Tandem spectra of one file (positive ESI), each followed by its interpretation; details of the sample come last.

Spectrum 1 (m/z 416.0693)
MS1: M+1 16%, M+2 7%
56.0494:106[C3H6N+] 93.0446:106[C5H5N2+] 121.0395:290[C6H5N2O+] 125.0041:438[C4H3N3S+•] 126.0119:999[C4H4N3S+] 137.0344:473[C6H5N2O2+] 140.0164:115[C6H6NOS+] 140.9991:125 144.0225:279[C4H6N3OS+] 149.0345:568[C7H5N2O2+] 153.0294:169[C6H5N2O3+] 156.0225:135[C5H6N3OS+] 167.0450:917[C7H7N2O3+] 181.0244:175[C7H5N2O4+] 181.0608:314[C8H9N2O3+] 273.0652:119[C9H13N4O4S+] 306.0660:160 338.0920:203
-> C14H18N5O6S2+; most likely C14H17N5O6S2 as [M+H]+. No structure assigned. Estimated probability 0.98. tR 6.8 min. Energy setting: 35.
Ranked candidates for C14H17N5O6S2 [M+H]+: 12% CON=C(C(=O)NC(C(=O)OC)C1NC(C(=O)O)=CCS1)c1csc(N)n1; 3% CON=C(C(=O)NC(C(=O)O)C1NC(C(=O)O)=C(C)CS1)c1csc(=N)[nH]1 (in silico); 85% none of these

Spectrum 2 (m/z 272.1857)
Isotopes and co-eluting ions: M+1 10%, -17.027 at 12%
46.0650:64[C2H8N+] 55.0176:46[C3H3O+] 56.0411:29 58.0650:25 60.0806:38 75.0258:48 76.0292:34 82.9589:29 84.9417:26 85.0281:999[C4H5O2+] 93.0698:29 105.0790:29 111.0438:32 111.0801:36 111.1072:28 128.8346:31 200.1295:28 213.1112:55[C11H17O4+ loss of C3H9N]
-> CAR 7:1, C14H25NO4, [M+H]+; acylcarnitine by its class-specific fragments. The chain is known only by its carbons and double bonds. tR 6.8 min. Energy setting: 35.

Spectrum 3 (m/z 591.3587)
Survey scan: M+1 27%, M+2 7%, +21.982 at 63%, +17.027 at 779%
87.0438:142[C4H7O2+] 89.0594:999[C4H9O2+] 103.0386:130 107.0697:21 131.0699:39[C6H11O3+] 133.0855:732[C6H13O3+] 177.1117:159[C8H17O4+] 221.1380:22[C10H21O5+] 239.8794:22 240.9538:22 291.0611:23 309.1909:21
-> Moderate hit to HO-PEG13-OH, OCCOCCOCCOCCOCCOCCOCCOCCOCCOCCOCCOCCOCCO; C26H54O14 as [M+H]+. The formula is firmer than the structure. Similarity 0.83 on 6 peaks. tR 6.9 min. Energy setting: 35.

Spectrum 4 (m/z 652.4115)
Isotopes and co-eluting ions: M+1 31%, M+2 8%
87.0438:164[C4H7O2+] 89.0594:999[C4H9O2+] 131.0700:53[C6H11O3+] 133.0856:629[C6H13O3+] 175.0964:36[C8H15O4+] 177.1120:180[C8H17O4+] 221.1382:54[C10H21O5+] 265.1647:26 283.1751:22 353.2172:31 635.3860:61 652.4120:34[C28H62NO15+ (precursor)]
-> [M+NH4]+ of C28H58O15. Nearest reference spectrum HO-PEG14-OH, OCCOCCOCCOCCOCCOCCOCCOCCOCCOCCOCCOCCOCCOCCO; the fit is partial, so an isomer is as likely. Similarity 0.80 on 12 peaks. tR 6.9 min. Energy setting: 35.

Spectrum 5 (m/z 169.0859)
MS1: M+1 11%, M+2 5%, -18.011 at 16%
41.0384:78[C3H5+] 43.0177:999[C2H3O+] 53.0383:86[C4H5+] 55.0540:49[C4H7+] 55.9341:341 67.0539:75[C5H7+] 69.0332:52[C4H5O+] 72.9368:39 79.0539:461[C6H7+ loss of C3H6O3] 81.0695:974[C6H9+ loss of C3H4O3] 93.0697:37 95.0852:66[C7H11+ loss of C2H2O3] 96.9606:112 109.0644:778[C7H9O+ loss of C2H4O2] 111.0436:117[C6H7O2+ loss of C3H6O] 114.9710:155 123.0800:294[C8H11O+ loss of CH2O2] 128.9503:49
-> Composition C9H13O3+; not identified further. Estimated probability 0.98. tR 7.0 min. Energy setting: 35.
Ranked candidates for C9H12O3 [M+H]+: 18% 3-methyl-2-(3-oxobutyl)-2H-furan-5-one, CC(=O)CCC1OC(=O)C=C1C; 6% CC(=O)CCC1=C(C)COC1=O (in silico); 5% 3,5-dimethyl-5-(2-oxopropyl)furan-2-one, CC(=O)CC1(C)C=C(C)C(=O)O1; 71% none of these

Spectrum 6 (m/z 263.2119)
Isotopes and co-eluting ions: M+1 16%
58.0649:32 86.0961:999[C5H12N+] 88.0754:68[C4H10NO+] 121.0644:44[C8H9O+] 128.1066:45[C7H14NO+] 149.0957:137[C10H13O+] 263.2110:23[C16H27N2O+ (precursor)]
-> Composition C16H27N2O+; not identified further. Class: Carboxylic acids and derivatives. Estimated probability 1.00. tR 7.1 min. Energy setting: 35.

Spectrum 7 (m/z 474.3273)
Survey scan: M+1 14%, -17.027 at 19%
59.0489:265[C3H7O+] 83.0490:34 87.0437:76[C4H7O2+] 89.0594:999[C4H9O2+] 101.0593:91[C5H9O2+] 103.0751:133[C5H11O2+] 115.0751:63[C6H11O2+] 133.0855:557[C6H13O3+] 141.0178:35 147.1013:174[C7H15O3+] 149.0228:68[C8H5O3+] 177.1117:90[C8H17O4+] 191.1273:83[C9H19O4+] 235.1539:33 249.1692:37 366.1672:30 457.3000:44[C21H45O10+ loss of NH3] 467.2495:32
-> C21H48NO10+; most likely C21H44O10 as [M+NH4]+. No structure assigned. Class: Organooxygen compounds. Estimated probability 0.98. tR 7.2 min. Energy setting: 35.
Ranked candidates for C21H44O10 [M+NH4]+: 12% CCOCCOCCOCCOCCOCCOCCOCCOCCOCCOC; 88% none of these

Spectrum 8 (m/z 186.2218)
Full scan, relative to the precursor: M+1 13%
40.0261:80 41.0384:520[C3H5+] 42.0418:167 43.0177:54 44.0494:43[C2H6N+] 55.9342:157 56.9421:44 57.0697:999[C4H9+] 58.0730:444 72.9369:82 73.9447:37 74.0962:357[C4H12N+] 75.0995:211 90.9473:62 119.9752:47 129.1464:53 130.1587:354[C8H20N+ loss of C4H8] 131.1621:702
-> Composition C12H28N+; not identified further. Class: Organonitrogen compounds. Estimated probability 1.00. tR 7.3 min. Energy setting: 35.

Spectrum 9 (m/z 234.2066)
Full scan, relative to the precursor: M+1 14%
56.0492:32 57.0697:27 58.0649:56[C3H8N+] 74.0597:32 86.0961:999[C5H12N+] 88.0754:121[C4H10NO+] 186.1846:41[C11H24NO+ loss of CH4O2] 234.2056:39[C12H28NO3+ (precursor)]
-> Best ion formula, uncertain: C12H28NO3+. Estimated probability 0.87. tR 7.3 min. Energy setting: 35.

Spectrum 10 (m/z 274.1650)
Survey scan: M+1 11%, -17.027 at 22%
46.0649:289 81.0697:136[C6H9+] 101.0594:708[C5H9O2+] 107.0852:135[C8H11+] 109.0644:257[C7H9O+] 109.1010:162[C8H13+] 111.0437:878[C6H7O2+] 111.0801:921[C7H11O+] 113.0593:999[C6H9O2+] 121.0280:486[C7H5O2+] 123.1165:124[C9H15+] 147.1164:172[C11H15+] 151.1112:302[C10H15O+] 175.1115:328[C12H15O+ loss of CH9NO4] 193.1219:328[C12H17O2+ loss of CH7NO3] 211.1328:184[C12H19O3+ loss of CH5NO2] 221.1170:155[C13H17O3+ loss of 2 H2O + NH3] 239.1276:225[C13H19O4+ loss of H2O + NH3]
-> Composition C13H24NO5+; not identified further. Estimated probability 0.95. tR 7.3 min. Energy setting: 35.

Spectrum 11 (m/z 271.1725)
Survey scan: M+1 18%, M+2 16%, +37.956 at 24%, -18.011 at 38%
67.0540:132[C5H7+] 69.0696:72[C5H9+] 71.0489:66[C4H7O+] 75.0258:999[C3H7S+] 79.0539:115[C6H7+] 81.0695:141[C6H9+] 91.0539:112[C7H7+] 93.0363:644[C3H9OS+] 93.0695:142[C7H9+] 95.0489:64[C6H7O+] 95.0852:143[C7H11+] 97.0643:63[C6H9O+] 105.0695:97[C8H9+] 107.0852:80[C8H11+] 119.0852:118[C9H11+] 133.1007:75[C10H13+] 141.0727:63[C8H13S+] 253.1614:79[C15H25OS+ loss of H2O]
-> Formula only (level 4): ion C15H27O2S+; adduct uncertain. tR 7.3 min. Energy setting: 35.

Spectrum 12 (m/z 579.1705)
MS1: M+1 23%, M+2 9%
83.0852:999[C6H11+] 85.0281:267[C4H5O2+] 97.0282:107[C5H5O2+] 129.0910:90[C7H13O2+] 135.0437:244[C8H7O2+] 141.0177:201[C6H5O4+] 175.1114:988[C12H15O+] 183.1555:63 217.1217:780[C14H17O2+] 228.2001:68 248.0241:62 269.1018:65[C13H17O6+] 276.7347:65 403.1385:276[C21H23O8+] 421.1487:334[C21H25O9+] 512.2466:64 532.2093:66
-> Best ion formula, uncertain: C27H31O14+. This ion alone may not settle the call. Estimated probability 0.70. tR 7.3 min. Energy setting: 35.

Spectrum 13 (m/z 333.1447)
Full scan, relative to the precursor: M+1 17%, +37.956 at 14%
96.0440:271[C5H6NO+] 101.0230:123[C4H5O3+] 110.0599:144[C6H8NO+] 136.0753:360[C8H10NO+] 138.0546:198[C7H8NO2+] 146.0964:147[C10H12N+] 148.0751:389[C9H10NO+] 162.0908:289[C10H12NO+] 173.0829:140[C11H11NO+•] 174.0908:665[C11H12NO+] 188.0701:168[C11H10NO2+] 188.1068:138[C12H14NO+] 190.0858:161[C11H12NO2+] 191.0810:999[C10H11N2O2+] 215.1172:225[C13H15N2O+] 216.1013:380[C13H14NO2+] 315.1332:126[C17H19N2O4+ loss of H2O] 333.1436:170[C17H21N2O5+ (precursor)]
-> Best ion formula, uncertain: C17H21N2O5+. Estimated probability 0.52. tR 7.4 min. Energy setting: 35.

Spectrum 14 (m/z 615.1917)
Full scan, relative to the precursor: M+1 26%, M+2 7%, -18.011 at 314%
71.0126:48[C3H3O2+] 83.0852:999[C6H11+] 85.0280:127[C4H5O2+] 113.0229:106[C5H5O3+] 129.0906:102[C7H13O2+] 135.0435:139[C8H7O2+] 141.0178:321[C6H5O4+] 175.1114:724[C12H15O+] 217.1218:409[C14H17O2+] 235.1329:132[C14H19O3+] 263.1270:203[C15H19O4+] 281.1382:139[C15H21O5+] 375.1432:101[C20H23O7+] 393.1535:104[C20H25O8+] 403.1392:108 421.1488:447[C21H25O9+] 439.1591:76[C21H27O10+] 597.1821:73
-> Best ion formula, uncertain: C27H35O16+. This ion alone may not settle the call. Estimated probability 0.61. tR 7.5 min. Energy setting: 35.

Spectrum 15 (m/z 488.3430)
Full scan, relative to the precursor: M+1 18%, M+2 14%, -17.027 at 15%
59.0489:326[C3H7O+] 85.0082:26 87.0438:94[C4H7O2+] 89.0594:999[C4H9O2+] 101.0594:70[C5H9O2+] 103.0750:239[C5H11O2+] 131.0696:29 133.0855:527[C6H13O3+] 147.1012:258[C7H15O3+] 161.1171:34 177.1121:55[C8H17O4+] 189.0038:28 191.1274:115[C9H19O4+] 205.1430:55[C10H21O4+] 249.1694:58[C12H25O5+] 258.0738:27 446.3322:26 471.3143:40[C22H47O10+ loss of NH3]
-> C22H50NO10+; most likely C22H46O10 as [M+NH4]+. No structure assigned. Class: Organooxygen compounds. Estimated probability 0.99. tR 7.5 min. Energy setting: 35.
Ranked candidates for C22H46O10 [M+NH4]+: 28% CCCOCCOCCOCCOCCOCCOCCOCCOCCOCCOC; 11% COCCOCCOCCOCCOCCOCCOCCOCCOCCOC(C)C; 61% none of these

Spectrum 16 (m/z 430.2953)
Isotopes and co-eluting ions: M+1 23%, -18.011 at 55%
76.0391:999[C2H6NO2+] 81.0697:313[C6H9+] 105.0697:312[C8H9+] 107.0853:272[C8H11+] 119.0853:303[C9H11+] 133.1009:391[C10H13+] 145.1010:370[C11H13+] 147.1166:509[C11H15+] 158.0809:392[C7H12NO3+] 159.1165:624[C12H15+] 161.1322:677[C12H17+] 173.1322:293[C13H17+] 199.1478:466[C15H19+] 213.1634:332[C16H21+] 319.2414:280[C24H31+] 337.2521:492[C24H33O+ loss of C2H7NO3] 412.2838:463[C26H38NO3+ loss of H2O] 430.2943:330[C26H40NO4+ (precursor)]
-> Composition C26H40NO4+; not identified further. Class: Steroids and steroid derivatives. Estimated probability 1.00. tR 7.6 min. Energy setting: 35.

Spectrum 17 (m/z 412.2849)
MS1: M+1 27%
76.0390:999[C2H6NO2+] 81.0696:358[C6H9+] 105.0695:428[C8H9+] 119.0851:372[C9H11+] 133.1008:409[C10H13+] 145.1008:418[C11H13+] 147.1164:447[C11H15+] 157.1007:337[C12H13+] 158.0807:630[C7H12NO3+] 159.1163:947[C12H15+] 161.1320:753[C12H17+] 173.1321:374[C13H17+] 185.1321:540[C14H17+] 199.1476:742[C15H19+] 213.1632:500[C16H21+] 319.2413:361[C24H31+ loss of C2H7NO3] 337.2520:417[C24H33O+ loss of C2H5NO2] 412.2840:559[C26H38NO3+ (precursor)]
-> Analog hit: Glycoursodeoxycholic acid | CC(CCC(=O)NCC(=O)O)C1CCC2C3C(O)CC4CC(O)CCC4(C)C3CCC12C | [M+H-2H2O]+ | delta -2.0157 | -H2. That gives C26H38NO3+. The scaffold is a hypothesis. Possibly an in-source product of scan 16. tR 7.6 min. Energy setting: 35.

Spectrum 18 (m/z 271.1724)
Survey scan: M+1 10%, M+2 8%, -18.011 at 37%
55.0539:67[C4H7+] 67.0539:87[C5H7+] 75.0257:999[C3H7S+] 79.0539:95[C6H7+] 81.0695:135[C6H9+] 91.0538:124[C7H7+] 93.0363:586[C3H9OS+] 93.0695:138[C7H9+] 95.0851:144[C7H11+] 97.0644:51[C6H9O+] 105.0695:94[C8H9+] 107.0852:44[C8H11+] 111.0799:45[C7H11O+] 119.0851:95[C9H11+] 133.1006:47[C10H13+] 161.1319:62[C12H17+] 171.0830:43[C9H15OS+] 253.1609:79[C15H25OS+ loss of H2O]
-> The ion is best explained as C15H27O2S+. tR 7.7 min. Energy setting: 35.

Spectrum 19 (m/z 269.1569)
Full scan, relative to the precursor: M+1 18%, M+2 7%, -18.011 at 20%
67.0539:69[C5H7+] 75.0258:999[C3H7S+] 81.0696:83[C6H9+] 91.0539:173[C7H7+] 93.0363:503[C3H9OS+] 95.0488:236[C6H7O+] 95.0851:71[C7H11+] 105.0695:83[C8H9+] 109.0644:100[C7H9O+] 119.0851:97[C9H11+] 123.0801:118[C8H11O+] 127.0569:101[C7H11S+] 141.0727:95[C8H13S+] 155.0883:85[C9H15S+] 165.0726:140[C10H13S+] 179.0881:125[C11H15S+ loss of C4H10O2] 193.1037:99[C12H17S+ loss of C3H8O2] 251.1460:144[C15H23OS+ loss of H2O]
-> The ion is best explained as C15H25O2S+. tR 7.7 min. Energy setting: 35.

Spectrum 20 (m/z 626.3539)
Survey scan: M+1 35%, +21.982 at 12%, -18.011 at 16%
76.0392:167[C2H6NO2+] 107.0854:55[C8H11+] 121.1011:60[C9H13+] 133.1010:58[C10H13+] 135.1167:72[C10H15+] 147.1167:88[C11H15+] 149.1323:78[C11H17+] 158.0810:119[C7H12NO3+] 161.1323:96[C12H17+] 175.1480:95[C13H19+] 177.1273:54[C12H17O+] 189.1637:59[C14H21+] 201.1635:147[C15H21+] 215.1792:111[C16H23+] 321.2574:180[C24H33+] 339.2677:267[C24H35O+] 414.2998:999[C26H40NO3+] 432.3102:127[C26H42NO4+]
-> C32H52NO11+; most likely C32H51NO11 as [M+H]+. No structure assigned. Estimated probability 0.96. tR 7.8 min. Energy setting: 35.
Ranked candidates for C32H51NO11 [M+H]+: 17% Glycochenodeoxycholic acid 3-glucuronide, CC(CCC(=O)NCC(=O)O)C1CCC2C3C(O)CC4CC(OC5OC(C(=O)O)C(O)C(O)C5O)CCC4(C)C3CCC12C; 12% CC(CCC(=O)NCC(=O)O)C1CCC2C3CCC4CC(OC5OC(C(=O)O)C(O)C(O)C5O)CCC4(C)C3CC(O)C12C (in silico); 71% none of these

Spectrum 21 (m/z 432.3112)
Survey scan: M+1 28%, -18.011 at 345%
76.0392:999[C2H6NO2+] 81.0698:368[C6H9+] 95.0854:350[C7H11+] 107.0854:417[C8H11+] 121.1010:416[C9H13+] 133.1010:426[C10H13+] 135.1167:445[C10H15+] 147.1167:440[C11H15+] 149.1324:432[C11H17+] 158.0810:692[C7H12NO3+] 159.1166:339[C12H15+] 161.1323:499[C12H17+] 175.1480:448[C13H19+] 201.1635:538[C15H21+] 215.1792:406[C16H23+] 321.2574:337[C24H33+] 339.2676:442[C24H35O+ loss of C2H7NO3] 414.2996:944[C26H40NO3+ loss of H2O]
-> Composition C26H42NO4+; not identified further. Estimated probability 1.00. tR 7.8 min. Energy setting: 35.

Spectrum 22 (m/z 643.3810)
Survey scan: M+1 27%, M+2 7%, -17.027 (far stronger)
76.0389:131[C2H6NO2+] 81.0696:46[C6H9+] 107.0851:47[C8H11+] 135.1165:72[C10H15+] 147.1165:60[C11H15+] 149.1319:58[C11H17+] 158.0807:112[C7H12NO3+] 159.1166:55[C12H15+] 161.1323:95[C12H17+] 175.1478:92[C13H19+] 189.1633:57[C14H21+] 201.1632:116[C15H21+] 215.1787:107[C16H23+] 238.1439:43[C13H20NO3+] 321.2568:135[C24H33+] 339.2673:280[C24H35O+] 414.2996:999[C26H40NO3+] 432.3102:283[C26H42NO4+]
-> C32H55N2O11+; most likely C32H51NO11 as [M+NH4]+. No structure assigned. Class: Steroids and steroid derivatives. Estimated probability 0.92. tR 7.8 min. Energy setting: 35.
Ranked candidates for C32H51NO11 [M+NH4]+: 30% Glycochenodeoxycholic acid 3-glucuronide, CC(CCC(=O)NCC(=O)O)C1CCC2C3C(O)CC4CC(OC5OC(C(=O)O)C(O)C(O)C5O)CCC4(C)C3CCC12C; 70% none of these

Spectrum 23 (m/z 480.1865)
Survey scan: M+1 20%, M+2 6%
71.0125:455[C3H3O2+] 83.0852:422[C6H11+] 84.0441:85[C4H6NO+] 97.0281:99[C5H5O2+] 126.0545:74[C6H8NO2+] 135.0436:330[C8H7O2+] 140.0338:306[C6H6NO3+] 156.0651:492[C7H10NO3+] 158.0443:155[C6H8NO4+] 172.0600:48[C7H10NO4+] 175.1113:54[C12H15O+] 200.0548:999[C8H10NO5+] 235.1325:56[C14H19O3+] 263.1272:161[C15H19O4+] 281.1378:150[C15H21O5+] 303.1200:59 304.1233:129[C9H22NO10+] 480.1860:49[C23H30NO10+ (precursor)]
-> Best ion formula, uncertain: C23H30NO10+. Estimated probability 0.54. tR 8.0 min. Energy setting: 35.

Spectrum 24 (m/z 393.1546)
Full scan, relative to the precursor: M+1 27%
55.0540:757[C4H7+] 83.0852:657[C6H11+] 85.0281:142[C4H5O2+] 95.0124:183[C5H3O2+] 105.0695:59[C8H9+] 113.0229:80[C5H5O3+] 125.0593:39 131.0334:25 133.0644:88[C9H9O+] 135.0437:999[C8H7O2+] 141.0178:540[C6H5O4+] 147.0801:41[C10H11O+] 175.1113:397[C12H15O+] 184.0878:22 199.1112:107[C14H15O+] 217.1218:749[C14H17O2+] 218.1255:22 235.1326:22
-> Best ion formula, uncertain: C20H25O8+. Estimated probability 0.54. tR 8.0 min. Energy setting: 35.

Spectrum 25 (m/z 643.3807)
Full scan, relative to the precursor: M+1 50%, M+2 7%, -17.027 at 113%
76.0388:94[C2H6NO2+] 133.1003:35 135.1161:41[C10H15+] 141.0176:42[C6H5O4+] 149.1317:48[C11H17+] 158.0805:110[C7H12NO3+] 161.1317:68[C12H17+] 175.1474:85[C13H19+] 189.1630:42[C14H21+] 201.1629:138[C15H21+] 211.1471:38 215.1785:86[C16H23+] 238.1431:37 321.2567:129[C24H33+] 339.2673:209[C24H35O+] 414.2996:999[C26H40NO3+] 432.3100:440[C26H42NO4+] 450.3208:76[C26H44NO5+]
-> C32H55N2O11+; most likely C32H51NO11 as [M+NH4]+. No structure assigned. Class: Steroids and steroid derivatives. Estimated probability 0.92. tR 8.2 min. Energy setting: 35.
Ranked candidates for C32H51NO11 [M+NH4]+: 30% Glycochenodeoxycholic acid 3-glucuronide, CC(CCC(=O)NCC(=O)O)C1CCC2C3C(O)CC4CC(OC5OC(C(=O)O)C(O)C(O)C5O)CCC4(C)C3CCC12C; 70% none of these

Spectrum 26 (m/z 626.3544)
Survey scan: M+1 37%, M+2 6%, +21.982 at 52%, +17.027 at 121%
76.0390:109[C2H6NO2+] 109.1009:42[C8H13+] 119.0851:48[C9H11+] 121.1010:47[C9H13+] 135.1165:56[C10H15+] 147.1165:46[C11H15+] 149.1321:52[C11H17+] 158.0807:115[C7H12NO3+] 159.1163:41[C12H15+] 161.1318:58[C12H17+] 175.1479:70[C13H19+] 189.1637:48[C14H21+] 201.1632:165[C15H21+] 215.1789:119[C16H23+] 321.2570:148[C24H33+] 339.2678:194[C24H35O+] 414.2997:999[C26H40NO3+] 432.3102:180[C26H42NO4+]
-> C32H52NO11+; most likely C32H51NO11 as [M+H]+. No structure assigned. Estimated probability 0.95. tR 8.3 min. Energy setting: 35.
Ranked candidates for C32H51NO11 [M+H]+: 17% Glycochenodeoxycholic acid 3-glucuronide, CC(CCC(=O)NCC(=O)O)C1CCC2C3C(O)CC4CC(OC5OC(C(=O)O)C(O)C(O)C5O)CCC4(C)C3CCC12C; 12% CC(CCC(=O)NCC(=O)O)C1CCC2C3CCC4CC(OC5OC(C(=O)O)C(O)C(O)C5O)CCC4(C)C3CC(O)C12C (in silico); 71% none of these

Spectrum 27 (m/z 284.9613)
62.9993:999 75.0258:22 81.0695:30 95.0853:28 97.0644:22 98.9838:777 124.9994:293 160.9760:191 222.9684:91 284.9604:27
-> [M+H]+ of Tris(2-chloroethyl) phosphate (C6H12Cl3O4P); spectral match. O=P(OCCCl)(OCCCl)OCCCl. Compound class: Organic acids and derivatives / Organic phosphoric acids and derivatives. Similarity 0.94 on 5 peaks. tR 8.3 min. Energy setting: 35.

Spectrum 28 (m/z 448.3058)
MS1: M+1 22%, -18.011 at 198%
76.0390:696[C2H6NO2+] 95.0852:300[C7H11+] 107.0852:313[C8H11+] 119.0851:240[C9H11+] 145.1009:246[C11H13+] 147.1165:256[C11H15+] 157.1007:250[C12H13+] 158.0808:560[C7H12NO3+] 159.1164:370[C12H15+] 199.1478:443[C15H19+] 209.1320:732[C16H17+] 211.1478:309[C16H19+] 213.1633:615[C16H21+] 227.1428:584[C16H19O+] 227.1793:351[C17H23+] 319.2417:536[C24H31+] 337.2523:927[C24H33O+] 412.2843:999[C26H38NO3+ loss of 2 H2O]
-> Putatively glycocholic acid (C26H43NO6, [M+H-H2O]+): CC(CCC(O)=NCC(=O)O)C1CCC2C3C(O)CC4CC(O)CCC4(C)C3CC(O)C12C. (Lipids and lipid-like molecules / Steroids and steroid derivatives). tR 8.3 min. Energy setting: 35.

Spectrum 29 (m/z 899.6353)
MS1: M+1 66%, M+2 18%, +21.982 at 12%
76.0390:54[C2H6NO2+] 121.1008:26 133.1007:27 135.1164:37 147.1164:41[C11H15+] 149.1320:33 158.0807:56[C7H12NO3+] 161.1320:47[C12H17+] 175.1478:41[C13H19+] 177.1270:28 189.1634:29 201.1632:74[C15H21+] 215.1789:52[C16H23+] 321.2571:100[C24H33+] 339.2675:171[C24H35O+] 414.2996:999[C26H40NO3+] 432.3102:210[C26H42NO4+] 450.3208:73[C26H44NO5+]
-> Composition C52H87N2O10+; not identified further. Estimated probability 1.00. tR 8.3 min. Energy setting: 35.
Ranked candidates for C26H43NO5 [2M+H]+: 30% glycodeoxycholic acid, CC(CCC(=O)NCC(=O)O)C1CCC2C3CCC4CC(O)CCC4(C)C3CC(O)C12C; 29% Glycoursodeoxycholic acid, CC(CCC(=O)NCC(=O)O)C1CCC2C3C(O)CC4CC(O)CCC4(C)C3CCC12C; 4% Glycohyodeoxycholic acid, CC(CCC(=O)NCC(=O)O)C1CCC2C3CC(O)C4CC(O)CCC4(C)C3CCC12C; 37% none of these

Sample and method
Species: Homo sapiens
Mass spectrometer: Thermo Orbitrap Fusion Lumos Tribrid
Clinical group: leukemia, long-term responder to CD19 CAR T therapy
Material: bone marrow serum
Time: day 28 after CAR T infusion
Method: reversed-phase positive
Treatment: CD19 CAR T cell therapy
Run details: outcome: Long-term responders
Study: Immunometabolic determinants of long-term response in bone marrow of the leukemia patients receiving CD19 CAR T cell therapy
